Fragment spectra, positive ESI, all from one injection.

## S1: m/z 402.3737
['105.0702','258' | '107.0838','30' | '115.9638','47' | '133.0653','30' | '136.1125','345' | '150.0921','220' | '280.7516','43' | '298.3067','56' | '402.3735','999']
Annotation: Ion C27H48NO+, likely [M+H]+ of C27H47NO; structure open. Estimated probability 0.93. Eluted at 10.5 min.
Candidates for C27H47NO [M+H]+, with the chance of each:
  CCCCCCCCCCCCCCCCCC(=O)N(C)CCc1ccccc1 (in silico) 22%
  something else 78%

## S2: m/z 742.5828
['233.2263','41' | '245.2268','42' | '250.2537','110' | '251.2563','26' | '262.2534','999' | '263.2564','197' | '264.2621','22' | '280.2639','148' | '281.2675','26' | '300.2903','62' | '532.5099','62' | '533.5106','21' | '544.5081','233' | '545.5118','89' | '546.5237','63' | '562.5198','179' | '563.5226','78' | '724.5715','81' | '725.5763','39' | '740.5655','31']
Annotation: Ion C42H80NO9+, likely [M+H]+ of C42H79NO9; structure open. Estimated probability 1.00. Eluted at 10.5 min.

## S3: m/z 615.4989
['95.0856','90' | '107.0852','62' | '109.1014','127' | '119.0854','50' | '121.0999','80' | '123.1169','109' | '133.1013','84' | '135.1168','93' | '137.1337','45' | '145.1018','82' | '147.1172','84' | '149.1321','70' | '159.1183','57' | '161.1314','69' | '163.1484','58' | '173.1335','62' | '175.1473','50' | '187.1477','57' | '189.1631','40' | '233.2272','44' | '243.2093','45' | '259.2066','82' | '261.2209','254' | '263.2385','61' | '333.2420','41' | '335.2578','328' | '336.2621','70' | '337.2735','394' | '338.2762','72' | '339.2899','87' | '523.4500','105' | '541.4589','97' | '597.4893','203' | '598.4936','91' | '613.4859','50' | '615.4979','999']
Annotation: Peaks explained: 337.2735 C21H37O3+, 335.2578 C21H35O3+. Best ion formula, uncertain: C39H67O5+. Eluted at 10.5 min.

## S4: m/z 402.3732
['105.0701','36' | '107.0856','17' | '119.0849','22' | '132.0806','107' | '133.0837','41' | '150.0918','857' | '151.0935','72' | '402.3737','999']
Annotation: Ion C27H48NO+, likely [M+H]+ of C27H47NO; structure open. Estimated probability 0.78. Eluted at 10.5 min.
Candidates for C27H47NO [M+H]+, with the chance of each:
  N-octadecyl-3-phenylpropanamide, CCCCCCCCCCCCCCCCCCNC(=O)CCc1ccccc1 18%
  CCCCCCCCCCCCCCCCCCNC(=O)c1ccc(CC)cc1 (in silico) 11%
  something else 71%

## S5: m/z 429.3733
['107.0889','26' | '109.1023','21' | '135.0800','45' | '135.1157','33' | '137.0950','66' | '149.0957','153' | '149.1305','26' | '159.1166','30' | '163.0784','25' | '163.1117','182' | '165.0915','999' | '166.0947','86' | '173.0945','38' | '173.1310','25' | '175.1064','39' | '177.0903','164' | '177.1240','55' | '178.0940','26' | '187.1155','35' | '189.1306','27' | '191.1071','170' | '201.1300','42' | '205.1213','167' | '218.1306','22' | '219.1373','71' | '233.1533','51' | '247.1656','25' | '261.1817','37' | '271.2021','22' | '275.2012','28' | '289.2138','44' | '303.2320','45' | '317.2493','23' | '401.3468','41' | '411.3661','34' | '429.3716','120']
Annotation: Peaks explained: 165.0915 C10H13O2+, 163.1117 C11H15O+. Composition C29H49O2+; not identified further. Likely class: Prenol lipids. Estimated probability 0.99. Eluted at 10.6 min.

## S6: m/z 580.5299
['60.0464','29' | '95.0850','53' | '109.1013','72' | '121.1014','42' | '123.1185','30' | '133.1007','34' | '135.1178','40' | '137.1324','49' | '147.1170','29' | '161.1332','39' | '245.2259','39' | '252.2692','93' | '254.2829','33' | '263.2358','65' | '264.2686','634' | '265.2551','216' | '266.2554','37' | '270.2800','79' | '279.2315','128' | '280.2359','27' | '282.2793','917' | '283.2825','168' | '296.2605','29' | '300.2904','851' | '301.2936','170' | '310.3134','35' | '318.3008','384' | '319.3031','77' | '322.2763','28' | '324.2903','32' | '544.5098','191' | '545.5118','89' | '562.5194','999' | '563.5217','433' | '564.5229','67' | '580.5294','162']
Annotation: Ion C36H70NO4+, likely [M+H]+ of C36H69NO4; structure open. Estimated probability 0.99. Eluted at 10.6 min.

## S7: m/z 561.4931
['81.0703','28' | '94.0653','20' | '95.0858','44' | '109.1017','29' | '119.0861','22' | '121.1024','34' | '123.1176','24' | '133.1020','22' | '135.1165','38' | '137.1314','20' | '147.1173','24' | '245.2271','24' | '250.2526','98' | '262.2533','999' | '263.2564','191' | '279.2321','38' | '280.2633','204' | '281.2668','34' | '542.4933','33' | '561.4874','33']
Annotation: Unassigned. Eluted at 10.6 min.

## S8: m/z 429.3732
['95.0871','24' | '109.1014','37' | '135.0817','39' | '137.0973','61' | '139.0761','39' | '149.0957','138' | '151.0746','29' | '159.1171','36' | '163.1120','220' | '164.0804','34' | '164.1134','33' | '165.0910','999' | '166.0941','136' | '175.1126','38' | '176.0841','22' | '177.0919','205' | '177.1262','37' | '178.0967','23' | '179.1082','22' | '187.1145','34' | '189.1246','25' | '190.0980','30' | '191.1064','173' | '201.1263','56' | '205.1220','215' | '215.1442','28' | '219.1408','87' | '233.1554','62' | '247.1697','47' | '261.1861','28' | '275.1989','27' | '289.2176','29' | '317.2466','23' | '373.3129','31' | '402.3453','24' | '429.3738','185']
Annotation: Fragments: 205.1220 C13H17O2+, 177.0919 C11H13O2+, 165.0910 C10H13O2+, 163.1120 C11H15O+. Composition C29H49O2+; not identified further. Likely class: Prenol lipids. Estimated probability 0.99. Eluted at 10.8 min.

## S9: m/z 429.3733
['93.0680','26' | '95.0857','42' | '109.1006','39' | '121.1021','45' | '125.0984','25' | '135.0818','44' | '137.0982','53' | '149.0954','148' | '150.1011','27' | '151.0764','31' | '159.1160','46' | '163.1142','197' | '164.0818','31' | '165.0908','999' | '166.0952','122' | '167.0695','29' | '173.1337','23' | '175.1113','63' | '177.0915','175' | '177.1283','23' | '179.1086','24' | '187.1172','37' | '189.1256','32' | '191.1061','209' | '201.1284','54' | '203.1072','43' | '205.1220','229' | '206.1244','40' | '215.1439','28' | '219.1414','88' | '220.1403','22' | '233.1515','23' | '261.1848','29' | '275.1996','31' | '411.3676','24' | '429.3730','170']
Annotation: Main product ions: 205.1220 C13H17O2+, 165.0908 C10H13O2+. Composition C29H49O2+; not identified further. Likely class: Prenol lipids. Estimated probability 0.99. Eluted at 10.8 min.
Candidates, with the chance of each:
  Cc1c(C)c2c(c(C)c1O)C=CC(C)(CCCC(C)CCCC(C)CCCC(C)C)O2 as [M+H]+ 12%
  Tocopherylquinone, CC1=C(C)C(=O)C(CCC(C)(O)CCCC(C)CCCC(C)CCCC(C)C)=C(C)C1=O as [M+H-H2O]+ 9%
  Cc1c(C)c2c(c(C)c1O)CCC(C)(CCCC(C)CCCC(C)CCCC(C)(C)O)O2 as [M+H-H2O]+ 4%
  13-hydroxy-alpha-tocopherol, Cc1c(C)c2c(c(C)c1O)CCC(C)(CCCC(C)CCCC(C)CCCC(C)CO)O2 as [M+H-H2O]+ 3%
  something else 72%

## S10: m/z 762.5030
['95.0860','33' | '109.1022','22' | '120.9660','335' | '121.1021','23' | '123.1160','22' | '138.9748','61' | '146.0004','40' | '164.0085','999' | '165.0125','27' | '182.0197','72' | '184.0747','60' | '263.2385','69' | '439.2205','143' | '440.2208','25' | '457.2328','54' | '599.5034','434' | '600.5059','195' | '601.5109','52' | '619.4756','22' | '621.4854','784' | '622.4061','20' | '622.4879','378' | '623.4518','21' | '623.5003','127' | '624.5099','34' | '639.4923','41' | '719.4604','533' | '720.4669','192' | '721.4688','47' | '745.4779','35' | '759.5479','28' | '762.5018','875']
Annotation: Composition C41H74NNaO8P+; not identified further. Likely class: Glycerophospholipids. Estimated probability 0.95. Eluted at 10.9 min.

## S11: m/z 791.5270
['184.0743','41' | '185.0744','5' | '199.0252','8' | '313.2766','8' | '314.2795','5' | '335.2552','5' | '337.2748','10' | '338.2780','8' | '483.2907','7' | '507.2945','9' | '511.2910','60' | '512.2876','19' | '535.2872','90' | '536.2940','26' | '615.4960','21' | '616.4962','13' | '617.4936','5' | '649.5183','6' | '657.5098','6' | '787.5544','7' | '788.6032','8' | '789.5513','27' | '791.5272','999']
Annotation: Unassigned. Eluted at 11.0 min.

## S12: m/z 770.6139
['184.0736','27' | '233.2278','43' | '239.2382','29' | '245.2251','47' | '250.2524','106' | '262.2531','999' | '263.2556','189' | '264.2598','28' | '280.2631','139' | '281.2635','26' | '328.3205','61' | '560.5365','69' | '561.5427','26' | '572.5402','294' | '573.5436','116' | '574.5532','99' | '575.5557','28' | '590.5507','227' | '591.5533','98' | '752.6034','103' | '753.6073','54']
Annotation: Main product ions: 590.5507 C38H72NO3+, 572.5402 C38H70NO2+, 262.2531 C18H32N+. [M+H]+ of HexCer 38:2;O3, C44H83NO9. Estimated probability 0.99. Eluted at 11.1 min.

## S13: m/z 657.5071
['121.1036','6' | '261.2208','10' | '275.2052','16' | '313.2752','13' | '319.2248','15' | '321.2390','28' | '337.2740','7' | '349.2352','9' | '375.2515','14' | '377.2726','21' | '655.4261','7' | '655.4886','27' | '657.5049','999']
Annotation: Best ion formula, uncertain: C39H70NaO6+. Estimated probability 0.90. Eluted at 11.2 min.

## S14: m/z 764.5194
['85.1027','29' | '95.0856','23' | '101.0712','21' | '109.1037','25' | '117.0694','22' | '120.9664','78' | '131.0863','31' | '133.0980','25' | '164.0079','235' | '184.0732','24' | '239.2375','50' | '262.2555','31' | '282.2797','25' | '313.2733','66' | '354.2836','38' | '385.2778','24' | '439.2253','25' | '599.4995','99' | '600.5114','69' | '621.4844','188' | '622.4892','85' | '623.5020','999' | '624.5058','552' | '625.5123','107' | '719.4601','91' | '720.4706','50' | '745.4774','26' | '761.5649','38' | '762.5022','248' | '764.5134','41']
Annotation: Fragments are those of a phosphatidylethanolamine. Mass fits PE 38:6, C43H74NO8P, as [M+H]+. Eluted at 11.2 min.

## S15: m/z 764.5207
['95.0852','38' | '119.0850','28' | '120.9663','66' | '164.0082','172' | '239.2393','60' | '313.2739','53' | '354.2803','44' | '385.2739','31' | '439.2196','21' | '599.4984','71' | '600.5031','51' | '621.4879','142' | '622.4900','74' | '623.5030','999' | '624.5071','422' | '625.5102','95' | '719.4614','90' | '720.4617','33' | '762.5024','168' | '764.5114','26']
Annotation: Assigned ions: 719.4614 C41H68O8P+, 354.2803 C24H36NO+, 313.2739 C19H37O3+. Level 3: PE 38:6 | C43H74NO8P | [M+H]+. Eluted at 11.2 min.

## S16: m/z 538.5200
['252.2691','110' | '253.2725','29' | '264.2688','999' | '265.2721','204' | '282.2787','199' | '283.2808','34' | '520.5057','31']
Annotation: Level 3: Cer 18:1;O2/16:0 | C34H67NO3 | [M+H]+. Eluted at 11.4 min.

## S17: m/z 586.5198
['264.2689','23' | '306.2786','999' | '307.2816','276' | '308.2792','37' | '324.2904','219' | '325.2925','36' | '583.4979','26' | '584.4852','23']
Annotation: Assigned ions: 324.2904 C20H38NO2+, 306.2786 C20H36NO+. Ion C38H68NO3+, likely [M+H]+ of C38H67NO3; structure open. Likely class: Fatty Acyls. Estimated probability 0.94. Eluted at 11.4 min.
Candidates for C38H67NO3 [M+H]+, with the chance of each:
  CCCCCC=CCC=CCCCCCCCC(=O)NCCOC(=O)CCCCCCCC=CCC=CCCCCC (in silico) 18%
  CCCCCC=CCC=CCCCCCCCC(=O)N(CCO)C(=O)CCCCCCCC=CCC=CCCCCC 4%
  something else 78%

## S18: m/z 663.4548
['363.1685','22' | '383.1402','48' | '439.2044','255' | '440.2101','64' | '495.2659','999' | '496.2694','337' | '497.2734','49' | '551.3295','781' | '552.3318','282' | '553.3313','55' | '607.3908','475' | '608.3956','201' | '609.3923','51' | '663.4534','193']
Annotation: [M+H]+ of Tris(2,4-di-tert-butylphenyl)phosphate (C42H63O4P); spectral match. c1(C(C)(C)C)cc(C(C)(C)C)ccc1OP(=O)(Oc1ccc(C(C)(C)C)cc1C(C)(C)C)Oc1ccc(C(C)(C)C)cc1C(C)(C)C. Belongs to Organic acids and derivatives / Organic phosphoric acids and derivatives. Eluted at 11.8 min.

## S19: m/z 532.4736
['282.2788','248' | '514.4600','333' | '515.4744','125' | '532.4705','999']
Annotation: Composition C34H62NO3+; not identified further. Estimated probability 0.99. Eluted at 11.9 min.
Candidates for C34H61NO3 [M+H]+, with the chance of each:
  N-(2-hydroxyethyl)-11-(3-pentadecylphenoxy)undecanamide, CCCCCCCCCCCCCCCc1cccc(OCCCCCCCCCCC(=O)NCCO)c1 11%
  something else 89%

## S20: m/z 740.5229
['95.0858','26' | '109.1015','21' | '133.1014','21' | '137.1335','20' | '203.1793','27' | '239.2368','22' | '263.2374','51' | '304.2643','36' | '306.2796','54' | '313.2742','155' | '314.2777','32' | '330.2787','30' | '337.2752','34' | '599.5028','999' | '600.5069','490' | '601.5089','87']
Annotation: PE 36:4, C41H74NO8P, [M+H]+; phosphatidylethanolamine by its class-specific fragments. Eluted at 13.2 min.

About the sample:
Source given for the study: food metagenome
Instrument: maXis
Study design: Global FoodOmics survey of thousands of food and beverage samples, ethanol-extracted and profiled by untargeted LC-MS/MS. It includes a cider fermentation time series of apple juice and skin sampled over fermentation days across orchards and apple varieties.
Material: food
Method: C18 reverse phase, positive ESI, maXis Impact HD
Extract: ethanol-water
Data set: GFOP - Food - Plate1-26;28
Keywords: Food, Global FoodOmics, GFOP, Beverage
